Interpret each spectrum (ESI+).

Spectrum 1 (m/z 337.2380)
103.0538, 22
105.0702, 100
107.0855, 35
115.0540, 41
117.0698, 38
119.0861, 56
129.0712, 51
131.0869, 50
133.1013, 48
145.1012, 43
The ion is C20H33O4+. Retention time: 2068 s.
Assigned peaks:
- 145.1012 = C11H13+
- 133.1013 = C10H13+
- 131.0869 = C10H11+
- 129.0712 = C10H9+
- 119.0861 = C9H11+
- 117.0698 = C9H9+
- 115.0540 = C9H7+
- 107.0855 = C8H11+
- 105.0702 = C8H9+
- 103.0538 = C8H7+

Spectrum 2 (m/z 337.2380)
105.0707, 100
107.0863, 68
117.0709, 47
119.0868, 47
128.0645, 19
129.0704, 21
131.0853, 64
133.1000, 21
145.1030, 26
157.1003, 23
The ion is C20H33O4+. Retention time: 2078 s.
Assigned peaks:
- 131.0853 = C10H11+
- 129.0704 = C10H9+
- 119.0868 = C9H11+
- 117.0709 = C9H9+
- 107.0863 = C8H11+
- 105.0707 = C8H9+

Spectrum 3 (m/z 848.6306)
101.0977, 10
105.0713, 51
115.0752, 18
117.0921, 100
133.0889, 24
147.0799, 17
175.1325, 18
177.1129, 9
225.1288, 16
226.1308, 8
The ion is C42H90NO15+. Class: Organooxygen compounds. Retention time: 2117 s.
Assigned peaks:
- 225.1288 = C16H17O+
- 177.1129 = C8H17O4+
- 117.0921 = C6H13O2+
- 115.0752 = C6H11O2+
- 105.0713 = C8H9+

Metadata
Acquired on: 6530 QTOF
Run type: blank
Study: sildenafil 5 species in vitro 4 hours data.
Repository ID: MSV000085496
